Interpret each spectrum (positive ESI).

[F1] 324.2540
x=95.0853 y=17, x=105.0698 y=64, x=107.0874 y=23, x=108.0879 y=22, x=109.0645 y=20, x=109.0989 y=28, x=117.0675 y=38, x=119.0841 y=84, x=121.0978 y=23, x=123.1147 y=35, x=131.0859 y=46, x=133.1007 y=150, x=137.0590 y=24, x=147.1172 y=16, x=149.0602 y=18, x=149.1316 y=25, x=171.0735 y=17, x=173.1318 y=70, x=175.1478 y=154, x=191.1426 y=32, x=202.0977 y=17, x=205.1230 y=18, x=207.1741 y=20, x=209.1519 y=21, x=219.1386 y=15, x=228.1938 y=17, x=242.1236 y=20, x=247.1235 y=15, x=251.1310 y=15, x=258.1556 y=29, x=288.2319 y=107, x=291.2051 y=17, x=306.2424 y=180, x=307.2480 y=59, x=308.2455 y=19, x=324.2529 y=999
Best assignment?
C19H34NO3+; most likely C19H33NO3 as [M+H]+. No structure assigned. It comes off at 3.3 min.
Assigned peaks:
  95.0853 C7H11+
  105.0698 C8H9+
  109.0645 C7H9O+
  131.0859 C10H11+
  133.1007 C10H13+
  137.0590 C8H9O2+
  147.1172 C11H15+
  149.0602 C9H9O2+
  149.1316 C11H17+
  173.1318 C13H17+
  175.1478 C13H19+
  191.1426 C13H19O+
  207.1741 C14H23O+
  209.1519 C13H21O2+
  288.2319 C19H30NO+ loss of 2 H2O
  306.2424 C19H32NO2+ loss of H2O
  324.2529 precursor

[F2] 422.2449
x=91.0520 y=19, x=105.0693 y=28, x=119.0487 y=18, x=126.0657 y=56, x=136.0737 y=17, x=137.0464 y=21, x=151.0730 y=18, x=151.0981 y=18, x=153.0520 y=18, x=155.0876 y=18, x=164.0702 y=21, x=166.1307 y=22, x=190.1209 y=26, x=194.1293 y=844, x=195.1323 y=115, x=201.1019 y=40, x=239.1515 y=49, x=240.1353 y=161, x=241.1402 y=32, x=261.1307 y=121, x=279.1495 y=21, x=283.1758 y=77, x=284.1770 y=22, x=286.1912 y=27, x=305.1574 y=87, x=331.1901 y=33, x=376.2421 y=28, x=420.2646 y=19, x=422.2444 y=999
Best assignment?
The ion is C25H32N3O3+. This ion alone may not settle the call. It comes off at 2.9 min.
Assigned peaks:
  126.0657 C5H8N3O+
  194.1293 C10H16N3O+
  201.1019 C12H13N2O+
  240.1353 C11H18N3O3+
  422.2444 precursor

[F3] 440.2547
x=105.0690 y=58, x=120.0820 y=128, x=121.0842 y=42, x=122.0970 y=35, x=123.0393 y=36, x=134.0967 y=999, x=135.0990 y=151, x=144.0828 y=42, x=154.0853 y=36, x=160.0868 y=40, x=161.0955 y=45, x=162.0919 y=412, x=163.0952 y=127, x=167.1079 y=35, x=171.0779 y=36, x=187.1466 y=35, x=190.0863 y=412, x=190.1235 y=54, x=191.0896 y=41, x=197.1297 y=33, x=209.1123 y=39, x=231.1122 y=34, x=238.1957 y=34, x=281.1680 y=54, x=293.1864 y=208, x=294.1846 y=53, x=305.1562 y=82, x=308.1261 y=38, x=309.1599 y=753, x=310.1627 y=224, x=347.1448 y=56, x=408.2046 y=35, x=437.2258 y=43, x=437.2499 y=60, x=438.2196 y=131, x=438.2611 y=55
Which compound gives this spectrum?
C25H34N3O4+; most likely C25H33N3O4 as [M+H]+. No structure assigned. It comes off at 2.9 min.
Assigned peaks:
  105.0690 C8H9+
  134.0967 C9H12N+
  160.0868 C9H10N3+
  161.0955 C11H13O+
  162.0919 C10H12NO+
  190.0863 C11H12NO2+
  190.1235 C12H16NO+
  293.1864 C16H25N2O3+
  294.1846 C20H24NO+
  309.1599 C19H21N2O2+
Candidates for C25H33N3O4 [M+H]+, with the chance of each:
  CC(C)CC(NC(=O)C(Cc1ccccc1)N(C)C(=O)C(N)Cc1ccccc1)C(=O)O (in silico) (16%)
  CCC(C)C(NC(=O)C(Cc1ccccc1)N(C)C(=O)C(N)Cc1ccccc1)C(=O)O (in silico) (4%)
  none of these (80%)

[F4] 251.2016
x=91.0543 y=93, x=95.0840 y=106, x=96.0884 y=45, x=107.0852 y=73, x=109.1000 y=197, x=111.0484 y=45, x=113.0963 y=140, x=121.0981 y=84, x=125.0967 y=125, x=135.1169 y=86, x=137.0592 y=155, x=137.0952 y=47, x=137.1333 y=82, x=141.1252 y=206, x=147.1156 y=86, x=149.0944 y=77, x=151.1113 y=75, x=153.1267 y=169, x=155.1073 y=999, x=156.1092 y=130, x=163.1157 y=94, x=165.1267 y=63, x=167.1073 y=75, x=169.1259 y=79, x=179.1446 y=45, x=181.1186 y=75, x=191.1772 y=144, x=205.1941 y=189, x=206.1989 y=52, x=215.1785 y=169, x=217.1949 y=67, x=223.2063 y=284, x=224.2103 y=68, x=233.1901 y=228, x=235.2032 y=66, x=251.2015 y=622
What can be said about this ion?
The ion is C16H27O2+. It comes off at 4.9 min.
Assigned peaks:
  91.0543 C7H7+
  107.0852 C8H11+
  109.1000 C8H13+
  113.0963 C7H13O+
  125.0967 C8H13O+
  135.1169 C10H15+
  137.0592 C8H9O2+
  137.0952 C9H13O+
  137.1333 C10H17+
  147.1156 C11H15+
  151.1113 C10H15O+
  153.1267 C10H17O+ loss of C6H10O
  155.1073 C9H15O2+ loss of C7H12
  165.1267 C11H17O+ loss of C5H10O
  167.1073 C10H15O2+ loss of C6H12
  205.1941 C15H25+ loss of CH2O2
  215.1785 C16H23+ loss of 2 H2O
  223.2063 C15H27O+ loss of CO
  233.1901 C16H25O+ loss of H2O
  251.2015 precursor

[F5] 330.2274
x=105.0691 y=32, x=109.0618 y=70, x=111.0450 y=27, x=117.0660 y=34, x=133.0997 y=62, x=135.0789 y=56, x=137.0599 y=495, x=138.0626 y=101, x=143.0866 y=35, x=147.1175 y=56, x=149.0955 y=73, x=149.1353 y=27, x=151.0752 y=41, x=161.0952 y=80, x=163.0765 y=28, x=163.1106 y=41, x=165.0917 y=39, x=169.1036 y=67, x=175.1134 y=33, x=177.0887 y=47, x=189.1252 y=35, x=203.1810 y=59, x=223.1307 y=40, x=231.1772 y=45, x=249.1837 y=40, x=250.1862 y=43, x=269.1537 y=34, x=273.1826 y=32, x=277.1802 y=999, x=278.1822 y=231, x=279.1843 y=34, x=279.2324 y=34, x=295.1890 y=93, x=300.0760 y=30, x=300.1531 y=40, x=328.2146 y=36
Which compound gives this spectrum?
C17H32NO5+; most likely C17H28O5 as [M+NH4]+. No structure assigned. It comes off at 3.4 min.
Assigned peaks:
  137.0599 C8H9O2+
  147.1175 C11H15+
  149.0955 C10H13O+
  151.0752 C9H11O2+
  161.0952 C11H13O+
  163.1106 C11H15O+
  249.1837 C16H25O2+ loss of CH7NO3
  277.1802 C17H25O3+ loss of 2 H2O + NH3
  295.1890 C17H27O4+ loss of H2O + NH3
Candidates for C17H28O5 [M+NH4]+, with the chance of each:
  11-(2-hydroxy-3,4-dimethyl-5-oxofuran-2-yl)undecanoic acid, CC1=C(C)C(O)(CCCCCCCCCCC(=O)O)OC1=O (41%)
  O=C(O)CCCCCCCCCCCCC1=CC(=O)OC1O (in silico) (3%)
  none of these (56%)

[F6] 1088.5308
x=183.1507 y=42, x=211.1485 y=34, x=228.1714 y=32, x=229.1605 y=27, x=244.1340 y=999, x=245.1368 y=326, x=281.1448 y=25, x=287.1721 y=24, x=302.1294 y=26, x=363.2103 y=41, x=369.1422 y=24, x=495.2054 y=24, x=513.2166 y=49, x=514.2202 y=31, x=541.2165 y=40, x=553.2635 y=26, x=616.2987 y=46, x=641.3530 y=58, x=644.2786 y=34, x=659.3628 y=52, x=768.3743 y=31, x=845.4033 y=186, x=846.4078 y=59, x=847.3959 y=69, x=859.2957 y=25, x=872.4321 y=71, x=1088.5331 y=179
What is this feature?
Unknown. It comes off at 5.0 min.

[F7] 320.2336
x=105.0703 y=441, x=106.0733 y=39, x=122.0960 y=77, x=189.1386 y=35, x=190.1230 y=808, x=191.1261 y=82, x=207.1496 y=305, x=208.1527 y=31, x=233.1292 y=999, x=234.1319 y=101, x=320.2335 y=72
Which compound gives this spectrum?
C18H30N3O2+; most likely C18H29N3O2 as [M+H]+. No structure assigned. It comes off at 3.1 min.
Assigned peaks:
  105.0703 C8H9+
  122.0960 C8H12N+
  190.1230 C12H16NO+
  207.1496 C12H19N2O+
  233.1292 C13H17N2O2+ loss of C5H13N
  320.2335 precursor

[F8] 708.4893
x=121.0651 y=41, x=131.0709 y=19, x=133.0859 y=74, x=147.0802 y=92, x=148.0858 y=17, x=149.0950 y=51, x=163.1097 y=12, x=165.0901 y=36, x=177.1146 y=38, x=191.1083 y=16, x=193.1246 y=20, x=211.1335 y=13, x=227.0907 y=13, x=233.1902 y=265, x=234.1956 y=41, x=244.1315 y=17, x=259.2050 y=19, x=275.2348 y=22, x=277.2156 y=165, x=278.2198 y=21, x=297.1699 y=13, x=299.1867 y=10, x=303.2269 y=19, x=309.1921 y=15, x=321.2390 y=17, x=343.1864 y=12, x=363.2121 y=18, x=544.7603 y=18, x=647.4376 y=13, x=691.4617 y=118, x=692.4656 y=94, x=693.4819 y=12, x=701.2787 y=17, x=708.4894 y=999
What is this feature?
C36H70NO12+; most likely C36H66O12 as [M+NH4]+. No structure assigned. It comes off at 5.3 min.
Assigned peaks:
  121.0651 C8H9O+
  131.0709 C6H11O3+
  133.0859 C6H13O3+
  147.0802 C10H11O+
  149.0950 C10H13O+
  165.0901 C10H13O2+
  177.1146 C11H15NO+•
  211.1335 C12H19O3+
  227.0907 C11H15O5+
  233.1902 C16H25O+
  244.1315 C15H18NO2+
  259.2050 C18H27O+
  275.2348 C19H31O+
  277.2156 C18H29O2+
  297.1699 C16H25O5+
  309.1921 C14H29O7+
  363.2121 C28H27+
  647.4376 C34H63O11+ loss of C2H7NO
  691.4617 C36H67O12+ loss of NH3
  708.4894 precursor
Candidates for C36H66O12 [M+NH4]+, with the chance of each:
  Octoxynol-11, CC(C)(C)CC(C)(C)c1ccc(OCCOCCOCCOCCOCCOCCOCCOCCOCCOCCOCCO)cc1 (51%)
  CCCCCCCCc1ccc(OCCOCCOCCOCCOCCOCCOCCOCCOCCOCCOCCO)cc1 (11%)
  none of these (38%)

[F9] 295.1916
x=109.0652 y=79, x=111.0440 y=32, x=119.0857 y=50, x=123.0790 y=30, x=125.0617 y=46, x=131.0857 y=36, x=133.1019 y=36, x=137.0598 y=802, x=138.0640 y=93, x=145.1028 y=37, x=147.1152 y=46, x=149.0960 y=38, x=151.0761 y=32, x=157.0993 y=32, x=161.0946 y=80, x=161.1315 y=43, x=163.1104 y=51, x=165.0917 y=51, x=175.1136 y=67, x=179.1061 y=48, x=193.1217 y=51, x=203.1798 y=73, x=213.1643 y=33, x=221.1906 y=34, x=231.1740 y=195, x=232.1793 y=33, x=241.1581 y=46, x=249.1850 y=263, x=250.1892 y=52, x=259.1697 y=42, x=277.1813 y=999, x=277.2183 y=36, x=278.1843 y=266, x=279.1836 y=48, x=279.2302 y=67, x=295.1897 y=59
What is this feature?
The ion is C17H27O4+. It comes off at 3.4 min.
Assigned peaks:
  109.0652 C7H9O+
  119.0857 C9H11+
  137.0598 C8H9O2+
  161.1315 C12H17+
  163.1104 C11H15O+
  165.0917 C10H13O2+
  179.1061 C11H15O2+
  193.1217 C12H17O2+
  203.1798 C15H23+ loss of C2H4O4
  231.1740 C16H23O+ loss of CH2O2 + H2O
  241.1581 C17H21O+ loss of 3 H2O
  249.1850 C16H25O2+ loss of CH2O2
  259.1697 C17H23O2+ loss of 2 H2O
  277.1813 C17H25O3+ loss of H2O
  295.1897 precursor

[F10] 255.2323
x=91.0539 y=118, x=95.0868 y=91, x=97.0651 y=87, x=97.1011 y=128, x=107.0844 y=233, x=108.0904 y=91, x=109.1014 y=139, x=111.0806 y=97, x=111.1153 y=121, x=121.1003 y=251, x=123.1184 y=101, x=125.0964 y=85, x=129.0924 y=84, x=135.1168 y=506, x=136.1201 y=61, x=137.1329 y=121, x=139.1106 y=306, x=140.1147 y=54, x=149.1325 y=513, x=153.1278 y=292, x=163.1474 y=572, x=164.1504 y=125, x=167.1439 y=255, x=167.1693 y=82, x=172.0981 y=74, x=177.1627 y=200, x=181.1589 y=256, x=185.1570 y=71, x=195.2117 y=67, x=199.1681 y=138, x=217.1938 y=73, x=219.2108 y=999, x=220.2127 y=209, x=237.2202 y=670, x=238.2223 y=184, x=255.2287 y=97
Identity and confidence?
The ion is C16H31O2+. It comes off at 5.1 min.
Assigned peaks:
  91.0539 C7H7+
  97.0651 C6H9O+
  97.1011 C7H13+
  107.0844 C8H11+
  109.1014 C8H13+
  111.0806 C7H11O+
  121.1003 C9H13+
  125.0964 C8H13O+
  135.1168 C10H15+
  137.1329 C10H17+
  139.1106 C9H15O+
  153.1278 C10H17O+
  167.1439 C11H19O+ loss of C5H12O
  177.1627 C13H21+ loss of C3H10O2
  181.1589 C12H21O+ loss of C4H10O
  195.2117 C14H27+ loss of C2H4O2
  199.1681 C12H23O2+ loss of C4H8
  219.2108 C16H27+ loss of 2 H2O
  237.2202 C16H29O+ loss of H2O
  255.2287 precursor

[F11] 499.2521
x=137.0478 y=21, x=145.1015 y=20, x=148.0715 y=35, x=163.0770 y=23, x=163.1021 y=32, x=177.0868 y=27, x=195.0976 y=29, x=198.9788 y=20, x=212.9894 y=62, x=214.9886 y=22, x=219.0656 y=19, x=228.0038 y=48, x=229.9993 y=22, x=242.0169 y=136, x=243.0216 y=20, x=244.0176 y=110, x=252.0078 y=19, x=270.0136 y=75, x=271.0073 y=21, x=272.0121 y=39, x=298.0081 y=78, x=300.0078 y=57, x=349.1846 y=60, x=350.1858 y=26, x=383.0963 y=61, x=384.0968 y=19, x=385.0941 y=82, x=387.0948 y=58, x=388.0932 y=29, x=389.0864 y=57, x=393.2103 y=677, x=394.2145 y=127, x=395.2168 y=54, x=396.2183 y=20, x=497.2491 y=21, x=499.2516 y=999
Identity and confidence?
No confident match or formula. It comes off at 2.8 min.

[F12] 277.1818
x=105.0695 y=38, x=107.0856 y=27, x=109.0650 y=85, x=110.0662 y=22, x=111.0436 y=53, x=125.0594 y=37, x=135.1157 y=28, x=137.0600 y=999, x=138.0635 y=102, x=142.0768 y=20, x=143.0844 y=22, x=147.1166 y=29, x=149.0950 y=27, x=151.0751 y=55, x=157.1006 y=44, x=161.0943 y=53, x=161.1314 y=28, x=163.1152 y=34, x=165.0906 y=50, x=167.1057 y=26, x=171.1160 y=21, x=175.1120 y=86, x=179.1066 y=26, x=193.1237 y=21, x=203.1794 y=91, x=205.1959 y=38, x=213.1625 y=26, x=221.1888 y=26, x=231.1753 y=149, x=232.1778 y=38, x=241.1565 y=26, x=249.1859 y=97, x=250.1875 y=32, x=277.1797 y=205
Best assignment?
The ion is C17H25O3+. It comes off at 4.9 min.
Assigned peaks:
  109.0650 C7H9O+
  111.0436 C6H7O2+
  137.0600 C8H9O2+
  151.0751 C9H11O2+
  157.1006 C12H13+
  165.0906 C10H13O2+
  175.1120 C12H15O+
  203.1794 C15H23+ loss of C2H2O3
  231.1753 C16H23O+ loss of CH2O2
  249.1859 C16H25O2+ loss of CO
  277.1797 precursor

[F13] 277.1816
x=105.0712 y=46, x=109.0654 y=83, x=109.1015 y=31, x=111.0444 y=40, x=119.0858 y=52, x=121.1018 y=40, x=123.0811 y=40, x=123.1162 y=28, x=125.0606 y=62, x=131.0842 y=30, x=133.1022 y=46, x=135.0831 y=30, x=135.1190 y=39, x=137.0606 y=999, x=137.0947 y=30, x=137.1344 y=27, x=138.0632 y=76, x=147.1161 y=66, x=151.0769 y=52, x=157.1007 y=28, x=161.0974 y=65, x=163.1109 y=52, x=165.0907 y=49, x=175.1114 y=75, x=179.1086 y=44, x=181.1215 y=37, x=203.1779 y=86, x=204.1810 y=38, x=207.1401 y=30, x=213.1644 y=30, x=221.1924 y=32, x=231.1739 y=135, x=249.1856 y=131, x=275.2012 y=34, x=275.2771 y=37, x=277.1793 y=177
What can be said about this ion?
The ion is C17H25O3+. It comes off at 3.4 min.
Assigned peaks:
  109.0654 C7H9O+
  119.0858 C9H11+
  125.0606 C7H9O2+
  137.0606 C8H9O2+
  147.1161 C11H15+
  163.1109 C11H15O+
  165.0907 C10H13O2+
  175.1114 C12H15O+
  203.1779 C15H23+ loss of C2H2O3
  231.1739 C16H23O+ loss of CH2O2
  249.1856 C16H25O2+ loss of CO
  277.1793 precursor

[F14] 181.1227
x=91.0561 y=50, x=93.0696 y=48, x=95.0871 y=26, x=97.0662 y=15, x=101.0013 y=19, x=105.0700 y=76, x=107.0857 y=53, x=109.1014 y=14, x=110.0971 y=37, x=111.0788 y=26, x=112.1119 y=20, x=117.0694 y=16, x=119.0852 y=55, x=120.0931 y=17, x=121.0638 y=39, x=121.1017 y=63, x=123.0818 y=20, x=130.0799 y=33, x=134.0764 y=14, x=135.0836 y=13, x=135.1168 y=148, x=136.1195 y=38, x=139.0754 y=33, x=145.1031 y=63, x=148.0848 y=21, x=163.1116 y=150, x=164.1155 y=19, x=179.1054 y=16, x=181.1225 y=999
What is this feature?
C11H17O2+; most likely C11H16O2 as [M+H]+. No structure assigned. It comes off at 3.2 min.
Assigned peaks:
  93.0696 C7H9+ loss of C4H8O2
  105.0700 C8H9+ loss of C3H8O2
  107.0857 C8H11+ loss of C3H6O2
  109.1014 C8H13+ loss of C3H4O2
  117.0694 C9H9+ loss of C2H8O2
  119.0852 C9H11+ loss of C2H6O2
  120.0931 C9H12+•
  121.0638 C8H9O+ loss of C3H8O
  121.1017 C9H13+ loss of C2H4O2
  135.1168 C10H15+ loss of CH2O2
  139.0754 C8H11O2+ loss of C3H6
  163.1116 C11H15O+ loss of H2O
  181.1225 precursor
Candidates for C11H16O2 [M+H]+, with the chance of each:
  Dihydroactinidiolide, CC1(C)CCCC2(C)OC(=O)C=C12 (31%)
  3,4-dimethyl-1-oxaspiro[4.5]dec-3-en-2-one, CC1=C(C)C2(CCCCC2)OC1=O (5%)
  CC1=C(C)C2(C)CC(=O)OC2(C)C1 (4%)
  5,6,7a-trimethyl-3,3a,4,7-tetrahydro-1-benzofuran-2-one, CC1=C(C)CC2(C)OC(=O)CC2C1 (3%)
  none of these (57%)

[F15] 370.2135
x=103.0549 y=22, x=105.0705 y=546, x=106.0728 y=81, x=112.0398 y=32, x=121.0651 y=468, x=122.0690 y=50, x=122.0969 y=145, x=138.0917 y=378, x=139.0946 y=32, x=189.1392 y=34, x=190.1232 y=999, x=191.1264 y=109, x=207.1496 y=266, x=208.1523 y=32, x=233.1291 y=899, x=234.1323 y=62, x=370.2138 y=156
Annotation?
C21H28N3O3+; most likely C21H27N3O3 as [M+H]+. No structure assigned. It comes off at 2.9 min.
Assigned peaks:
  105.0705 C8H9+
  121.0651 C8H9O+
  122.0969 C8H12N+
  138.0917 C8H12NO+
  190.1232 C12H16NO+
  207.1496 C12H19N2O+
  233.1291 C13H17N2O2+
  370.2138 precursor

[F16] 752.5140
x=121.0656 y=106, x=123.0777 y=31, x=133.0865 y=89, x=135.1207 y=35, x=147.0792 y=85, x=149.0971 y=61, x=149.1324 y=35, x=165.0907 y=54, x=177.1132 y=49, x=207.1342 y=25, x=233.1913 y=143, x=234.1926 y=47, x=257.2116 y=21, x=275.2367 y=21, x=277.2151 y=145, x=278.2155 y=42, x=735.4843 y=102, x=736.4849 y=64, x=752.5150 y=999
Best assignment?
The ion is C38H74NO13+. It comes off at 5.3 min.
Assigned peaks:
  121.0656 C8H9O+
  133.0865 C6H13O3+
  147.0792 C10H11O+
  149.1324 C11H17+
  165.0907 C10H13O2+
  233.1913 C16H25O+
  257.2116 C15H29O3+
  275.2367 C19H31O+
  277.2151 C18H29O2+
  735.4843 C38H71O13+ loss of NH3
  736.4849 C37H70NO13+ loss of CH4
  752.5150 precursor

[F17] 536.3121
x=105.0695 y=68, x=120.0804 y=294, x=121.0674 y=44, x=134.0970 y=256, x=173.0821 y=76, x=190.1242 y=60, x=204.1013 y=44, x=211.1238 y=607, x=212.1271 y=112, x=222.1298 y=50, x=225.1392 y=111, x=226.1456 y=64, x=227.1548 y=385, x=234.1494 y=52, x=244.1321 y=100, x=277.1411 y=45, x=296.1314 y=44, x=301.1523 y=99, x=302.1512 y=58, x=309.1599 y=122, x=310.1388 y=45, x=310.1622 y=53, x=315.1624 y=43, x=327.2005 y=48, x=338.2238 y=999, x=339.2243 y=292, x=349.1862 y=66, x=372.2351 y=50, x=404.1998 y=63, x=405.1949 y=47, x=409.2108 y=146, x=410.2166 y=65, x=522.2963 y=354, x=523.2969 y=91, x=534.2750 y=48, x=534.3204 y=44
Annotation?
The ion is C31H42N3O5+. This ion alone may not settle the call. It comes off at 3.0 min.
Assigned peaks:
  105.0695 C8H9+
  120.0804 C8H10N+
  134.0970 C9H12N+
  204.1013 C12H14NO2+
  211.1238 C14H15N2+
  225.1392 C15H17N2+
  227.1548 C15H19N2+
  234.1494 C14H20NO2+
  244.1321 C15H18NO2+
  301.1523 C17H21N2O3+
  309.1599 C19H21N2O2+
  310.1388 C14H20N3O5+
  404.1998 C29H26NO+
  405.1949 C28H25N2O+
  409.2108 C24H29N2O4+
  522.2963 C30H40N3O5+ loss of CH2

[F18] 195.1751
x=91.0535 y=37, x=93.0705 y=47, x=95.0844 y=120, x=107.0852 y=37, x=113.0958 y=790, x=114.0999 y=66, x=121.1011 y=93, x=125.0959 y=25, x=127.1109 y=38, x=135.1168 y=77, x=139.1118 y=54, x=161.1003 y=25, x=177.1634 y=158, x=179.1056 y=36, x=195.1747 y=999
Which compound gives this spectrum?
The ion is C13H23O+. It comes off at 3.7 min.
Assigned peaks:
  91.0535 C7H7+
  93.0705 C7H9+
  95.0844 C7H11+
  107.0852 C8H11+ loss of C5H12O
  113.0958 C7H13O+ loss of C6H10
  121.1011 C9H13+ loss of C4H10O
  127.1109 C8H15O+ loss of C5H8
  135.1168 C10H15+ loss of C3H8O
  139.1118 C9H15O+ loss of C4H8
  177.1634 C13H21+ loss of H2O
  195.1747 precursor

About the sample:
Organism: Cyanobacteria
Instrument: maXis
Study: Cyanobacteria Plate 32 33 34
MassIVE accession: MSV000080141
